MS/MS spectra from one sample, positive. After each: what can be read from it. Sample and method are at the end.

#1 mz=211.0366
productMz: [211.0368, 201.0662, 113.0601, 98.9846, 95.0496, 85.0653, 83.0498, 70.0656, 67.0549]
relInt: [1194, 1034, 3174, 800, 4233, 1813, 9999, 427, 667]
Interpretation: The ion is C6H12O6P+. It comes off at 5.0 min.
Candidates for C6H11O6P [M+H]+, with the chance of each: CC1OC2COP(=O)(O)OC2C1O (0.07) | CC1(O)COC2COP(=O)(O)OC21 (0.07) | something else (0.86)
Assigned peaks: 211.0368 precursor | 113.0601 C6H9O2+ | 98.9846 H4O4P+ | 95.0496 C6H7O+ | 85.0653 C5H9O+ | 83.0498 C5H7O+ | 67.0549 C5H7+

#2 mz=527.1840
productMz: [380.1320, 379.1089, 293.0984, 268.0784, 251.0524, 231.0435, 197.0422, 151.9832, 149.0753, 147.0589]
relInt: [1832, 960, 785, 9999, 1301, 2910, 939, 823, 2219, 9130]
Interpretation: C19H35N4O9S2+; most likely C19H34N4O9S2 as [M+H]+. No structure assigned. Class: Carboxylic acids and derivatives. It comes off at 5.1 min.
Candidates for C19H34N4O9S2 [M+H]+, with the chance of each: CC(C)(CO)C(O)C(=O)NCCC(=O)NCCSSCC(NC(=O)CCC(N)C(=O)O)C(=O)O (in silico) (0.21) | something else (0.79)
Assigned peaks: 380.1320 C14H26N3O5S2+ | 379.1089 C16H19N4O5S+ | 293.0984 C10H17N2O8+ | 268.0784 C7H14N3O8+ | 149.0753 C5H13N2OS+ | 147.0589 C5H11N2OS+

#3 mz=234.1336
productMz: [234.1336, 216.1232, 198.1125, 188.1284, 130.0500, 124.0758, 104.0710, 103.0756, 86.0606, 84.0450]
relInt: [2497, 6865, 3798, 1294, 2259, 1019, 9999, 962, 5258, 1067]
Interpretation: Tentative: Hopantenic acid (C10H19NO5, [M+H]+), OCC(C)(C)C(O)C(=O)NCCCC(=O)O, or a close isomer. Compound class: Organic acids and derivatives / Carboxylic acids and derivatives. It comes off at 5.1 min.
Assigned peaks: 234.1336 precursor | 216.1232 C10H18NO4+ | 198.1125 C10H16NO3+ | 130.0500 C5H8NO3+ | 104.0710 C4H10NO2+ | 103.0756 C5H11O2+ | 86.0606 C4H8NO+ | 84.0450 C4H6NO+

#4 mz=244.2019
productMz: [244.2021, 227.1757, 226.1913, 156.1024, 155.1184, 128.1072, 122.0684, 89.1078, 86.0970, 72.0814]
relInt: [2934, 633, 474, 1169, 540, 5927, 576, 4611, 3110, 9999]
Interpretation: C12H26N3O2+; most likely C12H25N3O2 as [M+H]+. No structure assigned. Class: Carboxylic acids and derivatives. It comes off at 5.2 min.
Candidates for C12H25N3O2 [M+H]+, with the chance of each: CC(=O)NC(CC(C)C)C(=O)NCCCCN (in silico) (0.12) | CCC(C)C(NC(C)=O)C(=O)NCCCCN (in silico) (0.06) | something else (0.82)
Assigned peaks: 244.2021 precursor | 227.1757 C12H23N2O2+ | 156.1024 C8H14NO2+ | 155.1184 C8H15N2O+ | 128.1072 C7H14NO+ | 89.1078 C4H13N2+ | 86.0970 C5H12N+ | 72.0814 C4H10N+

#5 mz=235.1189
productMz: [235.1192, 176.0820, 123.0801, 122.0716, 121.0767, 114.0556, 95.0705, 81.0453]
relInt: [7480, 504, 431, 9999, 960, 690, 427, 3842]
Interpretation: The ion is C11H15N4O2+. It comes off at 5.2 min.
Assigned peaks: 235.1192 precursor | 176.0820 C9H10N3O+ | 123.0801 C8H11O+ | 122.0716 C6H8N3+ | 121.0767 C7H9N2+ | 114.0556 C5H8NO2+ | 81.0453 C4H5N2+

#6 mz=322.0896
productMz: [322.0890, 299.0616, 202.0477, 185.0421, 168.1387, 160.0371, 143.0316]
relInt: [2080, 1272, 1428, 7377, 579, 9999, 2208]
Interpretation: C13H17NNaO7+; most likely C13H17NO7 as [M+Na]+. No structure assigned. It comes off at 5.2 min.
Candidates for C13H17NO7 [M+Na]+, with the chance of each: anthraniloyl-O-glucose, Nc1ccccc1C(=O)OC1OC(CO)C(O)C(O)C1O (0.26) | O=C(O)c1ccccc1NC1OC(CO)C(O)C(O)C1O (0.07) | something else (0.67)
Assigned peaks: 322.0890 precursor | 202.0477 C9H9NNaO3+ | 185.0421 C6H10NaO5+ | 160.0371 C7H7NNaO2+ | 143.0316 C4H8NaO4+

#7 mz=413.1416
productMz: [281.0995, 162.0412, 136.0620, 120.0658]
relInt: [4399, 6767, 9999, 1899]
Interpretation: [M+H]+, C15H20N6O8, CC(O)C(NC(=O)Nc1ncnc2c1ncn2C1OC(CO)C(O)C1O)C(=O)O, N6-Threonylcarbamoyladenosine [level 2] Stereochemistry is not determined. Class: Nucleosides, nucleotides, and analogues / Purine nucleosides. It comes off at 5.2 min.
Assigned peaks: 120.0658 C4H10NO3+ (piece *NC(C(=O)O)C(C)O)

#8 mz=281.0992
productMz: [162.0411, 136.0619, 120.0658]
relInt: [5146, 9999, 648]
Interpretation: C10H13N6O4+; most likely C10H12N6O4 as [M+H]+. No structure assigned. It comes off at 5.2 min.
Candidates for C10H12N6O4 [M+H]+, with the chance of each: 3-hydroxy-2-(7H-purin-6-ylcarbamoylamino)butanoic acid, CC(O)C(NC(=O)Nc1ncnc2nc[nH]c12)C(=O)O (0.39) | something else (0.61)
Assigned peaks: 162.0411 C6H4N5O+ | 120.0658 C4H10NO3+

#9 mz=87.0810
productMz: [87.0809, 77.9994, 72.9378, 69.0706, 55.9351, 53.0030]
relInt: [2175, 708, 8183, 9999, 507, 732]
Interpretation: The ion is C5H11O+. It comes off at 5.3 min.
Candidates for C5H10O [M+H]+, with the chance of each: Cyclopentanol, OC1CCCC1 (0.18) | 2-methyl-3-buten-2-ol, C=CC(C)(C)O (0.05) | 2-Methyltetrahydrofuran, CC1CCCO1 (0.05) | 3-Methyl-3-buten-2-ol, (R)-, C=C(C)C(C)O (0.03) | something else (0.69)
Assigned peaks: 87.0809 precursor | 69.0706 C5H9+

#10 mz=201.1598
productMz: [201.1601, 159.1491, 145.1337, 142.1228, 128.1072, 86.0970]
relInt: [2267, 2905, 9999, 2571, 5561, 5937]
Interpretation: Level 2: C10H20N2O2 | [M+H]+ | CCC(=O)NCCCCCNC(C)=O. It comes off at 5.3 min.
Assigned peaks: 201.1601 precursor | 159.1491 C8H19N2O+ | 145.1337 C7H17N2O+ (piece *NCCCCCNC(C)=O) | 142.1228 C8H16NO+ (piece *CCCCCNC(=O)CC) | 128.1072 C7H14NO+ | 86.0970 C5H12N+

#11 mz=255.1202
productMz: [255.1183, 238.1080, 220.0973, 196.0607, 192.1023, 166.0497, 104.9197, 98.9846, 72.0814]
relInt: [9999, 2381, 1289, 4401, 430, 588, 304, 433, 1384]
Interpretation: Unassigned. It comes off at 5.3 min.

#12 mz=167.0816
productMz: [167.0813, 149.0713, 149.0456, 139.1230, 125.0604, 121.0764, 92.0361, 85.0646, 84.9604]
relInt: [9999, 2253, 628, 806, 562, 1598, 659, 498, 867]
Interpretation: C8H11N2O2+; most likely C8H10N2O2 as [M+H]+. No structure assigned. It comes off at 5.3 min.
Assigned peaks: 167.0813 precursor | 149.0713 C8H9N2O+ | 125.0604 C7H9O2+ | 121.0764 C7H9N2+ | 85.0646 C5H9O+

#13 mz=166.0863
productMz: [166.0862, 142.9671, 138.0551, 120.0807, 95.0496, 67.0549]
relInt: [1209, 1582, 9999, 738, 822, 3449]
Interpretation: The ion is C9H12NO2+. It comes off at 5.3 min.
Assigned peaks: 166.0862 precursor | 138.0551 C7H8NO2+ | 120.0807 C8H10N+ | 95.0496 C6H7O+ | 67.0549 C5H7+

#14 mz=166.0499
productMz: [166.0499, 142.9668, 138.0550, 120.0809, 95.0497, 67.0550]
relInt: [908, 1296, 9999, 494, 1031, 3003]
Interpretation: The ion is C8H8NO3+. It comes off at 5.3 min.
Assigned peaks: 166.0499 precursor | 138.0550 C7H8NO2+ | 95.0497 C6H7O+ | 67.0550 C5H7+

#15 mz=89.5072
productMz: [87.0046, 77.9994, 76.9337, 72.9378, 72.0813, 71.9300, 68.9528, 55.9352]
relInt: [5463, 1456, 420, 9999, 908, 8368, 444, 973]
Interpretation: No confident match or formula. It comes off at 5.4 min.

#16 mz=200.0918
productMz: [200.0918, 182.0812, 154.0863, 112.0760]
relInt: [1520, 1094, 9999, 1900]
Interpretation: C9H14NO4+; most likely C9H13NO4 as [M+H]+. No structure assigned. It comes off at 5.4 min.
Assigned peaks: 200.0918 precursor | 182.0812 C9H12NO3+ | 154.0863 C8H12NO2+ | 112.0760 C6H10NO+

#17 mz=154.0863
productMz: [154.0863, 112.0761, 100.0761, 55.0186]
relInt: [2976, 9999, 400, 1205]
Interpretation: The ion is C8H12NO2+. It comes off at 5.4 min.
Assigned peaks: 154.0863 precursor | 112.0761 C6H10NO+ | 100.0761 C5H10NO+ | 55.0186 C3H3O+

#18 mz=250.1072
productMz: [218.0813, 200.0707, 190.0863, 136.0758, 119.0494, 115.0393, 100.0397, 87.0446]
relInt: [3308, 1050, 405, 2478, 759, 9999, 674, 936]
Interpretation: The ion is C13H16NO4+. It comes off at 5.4 min.
Candidates for C13H15NO4 [M+H]+, with the chance of each: COC(=O)CCC(=O)NC=Cc1ccc(O)cc1 (in silico) (0.11) | something else (0.89)
Assigned peaks: 218.0813 C12H12NO3+ | 200.0707 C12H10NO2+ | 190.0863 C11H12NO2+ | 136.0758 C8H10NO+ | 119.0494 C8H7O+ | 115.0393 C5H7O3+ | 100.0397 C4H6NO2+ | 87.0446 C4H7O2+

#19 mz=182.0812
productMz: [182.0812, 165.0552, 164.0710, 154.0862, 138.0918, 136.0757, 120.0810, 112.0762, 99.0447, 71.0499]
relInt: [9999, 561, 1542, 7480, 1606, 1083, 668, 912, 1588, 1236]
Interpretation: The ion is C9H12NO3+. It comes off at 5.4 min.
Candidates, with the chance of each: 4-oxo-N-(2-oxooxolan-3-yl)pentanamide, CC(=O)CCC(=O)NC1CCOC1=O as [M+H-H2O]+ (0.18) | C=C1COC(=O)C2CCCN2C1=O as [M+H]+ (0.06) | 3-hydroxy-2-(pent-4-ynoylamino)butanoic acid, C#CCCC(=O)NC(C(=O)O)C(C)O as [M+H-H2O]+ (0.04) | something else (0.72)
Assigned peaks: 182.0812 precursor | 165.0552 C9H9O3+ | 164.0710 C9H10NO2+ | 154.0862 C8H12NO2+ | 138.0918 C8H12NO+ | 136.0757 C8H10NO+ | 120.0810 C8H10N+ | 112.0762 C6H10NO+ | 99.0447 C5H7O2+ | 71.0499 C4H7O+

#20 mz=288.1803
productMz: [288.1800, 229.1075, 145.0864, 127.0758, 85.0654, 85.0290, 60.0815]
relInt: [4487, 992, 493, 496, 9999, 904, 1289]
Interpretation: C14H26NO5+; most likely C14H25NO5 as [M+H]+. No structure assigned. It comes off at 5.4 min.
Assigned peaks: 288.1800 precursor | 229.1075 C11H17O5+ | 145.0864 C7H13O3+ | 127.0758 C7H11O2+ | 85.0654 C5H9O+ | 85.0290 C4H5O2+ | 60.0815 C3H10N+

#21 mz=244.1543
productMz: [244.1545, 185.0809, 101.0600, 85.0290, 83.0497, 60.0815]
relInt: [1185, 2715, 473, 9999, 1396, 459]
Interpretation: CAR 5:1, C12H22NO4, [M]+ (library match). The chain is known only by its carbons and double bonds. Compound class: acylcarnitine. It comes off at 5.4 min.
Assigned peaks: 244.1545 precursor | 185.0809 C9H13O4+ | 101.0600 C5H9O2+ | 85.0290 C4H5O2+ | 83.0497 C5H7O+ | 60.0815 C3H10N+

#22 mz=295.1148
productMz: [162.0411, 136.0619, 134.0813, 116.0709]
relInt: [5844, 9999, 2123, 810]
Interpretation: C11H15N6O4+; most likely C11H14N6O4 as [M+H]+. No structure assigned. It comes off at 5.5 min.
Candidates for C11H14N6O4 [M+H]+, with the chance of each: COC(=O)C(NC(=O)Nc1ncnc2nc[nH]c12)C(C)O (in silico) (0.21) | something else (0.79)
Assigned peaks: 162.0411 C6H4N5O+ | 134.0813 C5H12NO3+ | 116.0709 C5H10NO2+

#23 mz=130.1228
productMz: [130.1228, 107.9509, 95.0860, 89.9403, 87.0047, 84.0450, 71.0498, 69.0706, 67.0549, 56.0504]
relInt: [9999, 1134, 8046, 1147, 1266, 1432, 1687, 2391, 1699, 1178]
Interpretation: The ion is C7H16NO+. It comes off at 5.5 min.
Assigned peaks: 130.1228 precursor | 95.0860 C7H11+ | 71.0498 C4H7O+ | 69.0706 C5H9+ | 67.0549 C5H7+ | 56.0504 C3H6N+

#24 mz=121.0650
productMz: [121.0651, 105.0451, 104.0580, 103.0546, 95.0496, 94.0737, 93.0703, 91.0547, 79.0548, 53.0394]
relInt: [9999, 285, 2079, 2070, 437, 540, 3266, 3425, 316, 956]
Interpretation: The ion is C8H9O+. It comes off at 5.6 min.
Assigned peaks: 121.0651 precursor | 103.0546 C8H7+ | 95.0496 C6H7O+ | 93.0703 C7H9+ | 91.0547 C7H7+ | 79.0548 C6H7+ | 53.0394 C4H5+

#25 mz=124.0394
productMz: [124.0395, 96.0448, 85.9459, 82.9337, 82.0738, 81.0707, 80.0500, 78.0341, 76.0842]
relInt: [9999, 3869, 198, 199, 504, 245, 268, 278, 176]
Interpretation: The ion is C6H6NO2+. Possibly formed in the source. It comes off at 5.6 min.
Assigned peaks: 124.0395 precursor | 96.0448 C5H6NO+ | 80.0500 C5H6N+ | 78.0341 C5H4N+

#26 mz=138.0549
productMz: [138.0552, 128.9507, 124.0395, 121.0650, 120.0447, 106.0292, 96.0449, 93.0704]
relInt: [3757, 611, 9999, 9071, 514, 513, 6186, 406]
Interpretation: The ion is C7H8NO2+. Class: Pyridines and derivatives. It comes off at 5.6 min.
Assigned peaks: 138.0552 precursor | 124.0395 C6H6NO2+ | 120.0447 C7H6NO+ | 106.0292 C6H4NO+ | 96.0449 C5H6NO+

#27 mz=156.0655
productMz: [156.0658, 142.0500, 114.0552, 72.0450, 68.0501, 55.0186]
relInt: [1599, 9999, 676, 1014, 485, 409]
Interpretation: The ion is C7H10NO3+. It comes off at 5.6 min.
Assigned peaks: 156.0658 precursor | 142.0500 C6H8NO3+ | 114.0552 C5H8NO2+ | 72.0450 C3H6NO+ | 68.0501 C4H6N+ | 55.0186 C3H3O+

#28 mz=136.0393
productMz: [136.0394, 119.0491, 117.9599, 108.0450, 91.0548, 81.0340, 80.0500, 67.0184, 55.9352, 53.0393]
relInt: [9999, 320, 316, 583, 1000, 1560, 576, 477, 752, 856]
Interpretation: The ion is C7H6NO2+. It comes off at 5.7 min.
Candidates, with the chance of each: 4-aminosalicylic acid, Nc1ccc(C(=O)O)c(O)c1 as [M+H-H2O]+ (0.06) | 2-amino-4-hydroxybenzoic acid, Nc1cc(O)ccc1C(=O)O as [M+H-H2O]+ (0.05) | 5-(isocyanomethylidene)-4-methylfuran-2-one, [C-]#[N+]C=C1OC(=O)C=C1C as [M+H]+ (0.04) | something else (0.85)
Assigned peaks: 136.0394 precursor | 108.0450 C6H6NO+ | 81.0340 C5H5O+ | 80.0500 C5H6N+ | 67.0184 C4H3O+ | 53.0393 C4H5+

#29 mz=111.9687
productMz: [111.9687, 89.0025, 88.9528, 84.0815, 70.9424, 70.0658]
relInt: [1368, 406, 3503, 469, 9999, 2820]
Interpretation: Unknown. It comes off at 5.7 min.

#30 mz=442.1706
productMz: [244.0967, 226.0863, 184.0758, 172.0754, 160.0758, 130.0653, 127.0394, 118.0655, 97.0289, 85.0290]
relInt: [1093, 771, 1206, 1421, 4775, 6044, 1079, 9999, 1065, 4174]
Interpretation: C20H28NO10+; most likely C20H27NO10 as [M+H]+. No structure assigned. It comes off at 5.8 min.
Assigned peaks: 226.0863 C14H12NO2+ | 184.0758 C12H10NO+ | 160.0758 C10H10NO+ | 130.0653 C9H8N+ | 127.0394 C6H7O3+ | 118.0655 C8H8N+ | 97.0289 C5H5O2+ | 85.0290 C4H5O2+

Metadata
Species: Caenorhabditis elegans
Mass spectrometer: Q Exactive HF
Genotype: glo-1 null mutant
Material: worm body (endo-metabolome)
Method: MS2 acquisition: top5
Project: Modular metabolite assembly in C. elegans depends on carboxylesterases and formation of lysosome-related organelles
